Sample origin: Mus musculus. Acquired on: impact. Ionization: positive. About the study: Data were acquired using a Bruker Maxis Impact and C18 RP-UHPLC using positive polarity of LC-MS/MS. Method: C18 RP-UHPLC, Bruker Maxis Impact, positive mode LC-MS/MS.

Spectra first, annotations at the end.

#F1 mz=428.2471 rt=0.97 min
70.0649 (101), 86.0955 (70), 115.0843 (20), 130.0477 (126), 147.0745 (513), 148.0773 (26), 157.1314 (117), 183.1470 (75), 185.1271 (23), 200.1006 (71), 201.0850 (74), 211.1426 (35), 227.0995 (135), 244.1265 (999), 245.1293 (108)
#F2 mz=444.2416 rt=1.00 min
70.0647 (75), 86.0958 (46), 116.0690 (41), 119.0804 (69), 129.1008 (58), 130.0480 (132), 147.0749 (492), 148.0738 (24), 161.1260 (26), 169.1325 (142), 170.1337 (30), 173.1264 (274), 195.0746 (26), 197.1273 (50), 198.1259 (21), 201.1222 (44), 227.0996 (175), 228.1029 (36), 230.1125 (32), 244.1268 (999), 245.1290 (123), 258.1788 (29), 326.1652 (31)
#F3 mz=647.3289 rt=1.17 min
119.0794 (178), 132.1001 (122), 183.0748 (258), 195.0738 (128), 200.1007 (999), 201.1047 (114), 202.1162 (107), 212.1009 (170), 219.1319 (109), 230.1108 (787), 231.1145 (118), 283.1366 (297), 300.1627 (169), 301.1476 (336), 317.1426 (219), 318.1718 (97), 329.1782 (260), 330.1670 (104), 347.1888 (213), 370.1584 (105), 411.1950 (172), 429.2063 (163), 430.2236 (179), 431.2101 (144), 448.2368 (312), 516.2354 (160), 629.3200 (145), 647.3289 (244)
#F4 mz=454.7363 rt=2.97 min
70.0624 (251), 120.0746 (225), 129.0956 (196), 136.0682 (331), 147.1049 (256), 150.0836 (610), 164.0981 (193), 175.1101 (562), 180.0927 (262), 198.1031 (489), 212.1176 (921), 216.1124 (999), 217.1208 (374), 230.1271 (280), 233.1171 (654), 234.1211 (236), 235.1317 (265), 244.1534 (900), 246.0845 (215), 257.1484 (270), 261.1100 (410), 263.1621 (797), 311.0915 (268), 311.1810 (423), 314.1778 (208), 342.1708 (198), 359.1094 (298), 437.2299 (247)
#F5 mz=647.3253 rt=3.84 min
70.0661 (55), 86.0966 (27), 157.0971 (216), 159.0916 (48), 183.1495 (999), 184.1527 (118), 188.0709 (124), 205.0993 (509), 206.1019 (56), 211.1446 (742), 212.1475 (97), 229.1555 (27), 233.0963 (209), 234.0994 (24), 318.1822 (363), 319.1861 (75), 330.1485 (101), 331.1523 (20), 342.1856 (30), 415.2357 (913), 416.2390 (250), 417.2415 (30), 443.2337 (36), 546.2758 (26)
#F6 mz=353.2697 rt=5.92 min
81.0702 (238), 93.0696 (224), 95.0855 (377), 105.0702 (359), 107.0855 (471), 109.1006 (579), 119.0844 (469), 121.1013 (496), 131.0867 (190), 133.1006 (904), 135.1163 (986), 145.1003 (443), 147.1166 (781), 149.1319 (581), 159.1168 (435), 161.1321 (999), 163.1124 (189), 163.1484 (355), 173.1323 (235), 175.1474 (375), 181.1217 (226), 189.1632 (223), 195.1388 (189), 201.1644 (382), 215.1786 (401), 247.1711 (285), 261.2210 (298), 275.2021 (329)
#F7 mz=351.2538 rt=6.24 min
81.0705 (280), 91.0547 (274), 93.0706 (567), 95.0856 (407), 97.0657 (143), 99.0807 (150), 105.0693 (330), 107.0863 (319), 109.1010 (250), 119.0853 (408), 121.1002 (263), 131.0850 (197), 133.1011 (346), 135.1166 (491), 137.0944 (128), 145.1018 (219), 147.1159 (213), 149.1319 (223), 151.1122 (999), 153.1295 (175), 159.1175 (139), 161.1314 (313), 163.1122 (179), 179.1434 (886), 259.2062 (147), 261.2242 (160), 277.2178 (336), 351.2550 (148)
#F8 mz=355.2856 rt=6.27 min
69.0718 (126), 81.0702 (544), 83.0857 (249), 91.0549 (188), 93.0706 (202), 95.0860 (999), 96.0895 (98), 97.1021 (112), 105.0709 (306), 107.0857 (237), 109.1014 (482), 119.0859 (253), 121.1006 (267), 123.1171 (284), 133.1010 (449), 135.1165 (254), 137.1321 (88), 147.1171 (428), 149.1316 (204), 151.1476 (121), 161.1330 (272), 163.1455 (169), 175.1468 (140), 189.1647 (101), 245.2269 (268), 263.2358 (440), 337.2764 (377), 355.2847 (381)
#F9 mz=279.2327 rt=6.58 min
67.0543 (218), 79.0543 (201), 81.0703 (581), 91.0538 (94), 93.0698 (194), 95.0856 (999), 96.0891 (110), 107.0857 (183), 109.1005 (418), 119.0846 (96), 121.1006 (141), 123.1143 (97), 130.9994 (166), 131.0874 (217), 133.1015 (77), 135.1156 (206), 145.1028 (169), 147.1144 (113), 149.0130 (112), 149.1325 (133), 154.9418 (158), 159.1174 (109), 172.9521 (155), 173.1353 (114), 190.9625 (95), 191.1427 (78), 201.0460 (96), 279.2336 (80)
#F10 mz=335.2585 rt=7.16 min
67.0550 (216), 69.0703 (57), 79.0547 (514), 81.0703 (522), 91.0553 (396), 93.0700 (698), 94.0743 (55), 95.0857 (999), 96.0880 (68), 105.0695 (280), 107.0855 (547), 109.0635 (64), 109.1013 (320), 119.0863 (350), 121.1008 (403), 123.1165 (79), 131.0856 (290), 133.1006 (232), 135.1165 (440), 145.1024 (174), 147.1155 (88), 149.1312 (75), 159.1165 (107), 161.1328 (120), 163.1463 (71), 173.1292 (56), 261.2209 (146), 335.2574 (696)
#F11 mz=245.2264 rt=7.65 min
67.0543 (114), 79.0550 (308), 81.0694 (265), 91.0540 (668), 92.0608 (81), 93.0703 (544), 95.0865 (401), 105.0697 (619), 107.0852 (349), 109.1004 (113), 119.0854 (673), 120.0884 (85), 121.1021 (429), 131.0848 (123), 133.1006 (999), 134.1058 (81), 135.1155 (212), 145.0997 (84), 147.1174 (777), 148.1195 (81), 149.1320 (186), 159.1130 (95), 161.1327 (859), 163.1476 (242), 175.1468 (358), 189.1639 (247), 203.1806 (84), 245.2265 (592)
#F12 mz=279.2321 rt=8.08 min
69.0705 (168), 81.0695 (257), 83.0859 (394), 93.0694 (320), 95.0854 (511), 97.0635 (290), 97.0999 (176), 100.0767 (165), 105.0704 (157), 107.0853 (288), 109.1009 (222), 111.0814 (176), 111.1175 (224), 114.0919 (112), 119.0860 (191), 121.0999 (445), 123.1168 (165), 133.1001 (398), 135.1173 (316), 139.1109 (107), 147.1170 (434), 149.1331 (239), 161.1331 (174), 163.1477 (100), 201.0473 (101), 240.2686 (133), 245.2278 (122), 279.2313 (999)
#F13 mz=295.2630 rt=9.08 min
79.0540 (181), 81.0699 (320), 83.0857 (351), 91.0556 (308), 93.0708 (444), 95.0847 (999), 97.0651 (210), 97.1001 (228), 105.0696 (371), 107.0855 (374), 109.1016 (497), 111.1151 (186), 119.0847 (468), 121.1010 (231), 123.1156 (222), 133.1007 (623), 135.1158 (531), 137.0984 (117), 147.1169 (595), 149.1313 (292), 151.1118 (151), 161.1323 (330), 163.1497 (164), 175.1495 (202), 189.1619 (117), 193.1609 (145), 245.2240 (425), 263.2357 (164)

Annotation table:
F1 (428.2471): C19H34N5O6+; most likely C19H33N5O6 as [M+H]+. No structure assigned. Class: Polypeptides.
Structure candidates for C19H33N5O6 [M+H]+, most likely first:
  0.13 CCC(C)C(NC(=O)C(C)N)C(=O)N1CCCC1C(=O)NC(CCC(N)=O)C(=O)O (in silico)
  0.08 CC(C)CC(NC(=O)C(C)N)C(=O)N1CCCC1C(=O)NC(CCC(N)=O)C(=O)O (in silico)
  0.79 none of these
F2 (444.2416): C19H34N5O7+; most likely C19H33N5O7 as [M+H]+. No structure assigned.
Structure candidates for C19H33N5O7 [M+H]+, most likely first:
  0.13 CCC(C)C(NC(=O)C(N)CO)C(=O)N1CCCC1C(=O)NC(CCC(N)=O)C(=O)O (in silico)
  0.06 CC(C)CC(NC(=O)C(N)CO)C(=O)N1CCCC1C(=O)NC(CCC(N)=O)C(=O)O (in silico)
  0.81 none of these
F3 (647.3289): Ion C31H42F3N8O4+; neutral C31H41F3N8O4, RDBE 14; structure open.
F4 (454.7363): Unknown.
F5 (647.3253): C31H47N6O7S+; most likely C31H46N6O7S as [M+H]+. No structure assigned.
F6 (353.2697): C21H37O4+; most likely C21H36O4 as [M+H]+. No structure assigned.
Structure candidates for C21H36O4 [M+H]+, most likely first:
  0.06 Reichstein's substance K, CC12CCC(O)CC1CCC1C2CCC2(C)C1CCC2(O)C(O)CO
  0.94 none of these
F7 (351.2538): Level 3: related to FA 18:3;O, with +C3H4O (+56.0262 Da). Likely C21H34O4, observed as [M+H]+. Treat the relationship as a lead only.
F8 (355.2856): Composition C21H39O4+; not identified further. Class: Fatty Acyls.
F9 (279.2327): Composition C18H31O2+; not identified further. Class: Fatty Acyls.
F10 (335.2585): Composition C21H35O3+; not identified further.
F11 (245.2264): Composition C18H29+; not identified further.
F12 (279.2321): Composition C18H31O2+; not identified further.
F13 (295.2630): Composition C19H35O2+; not identified further. Class: Fatty Acyls.
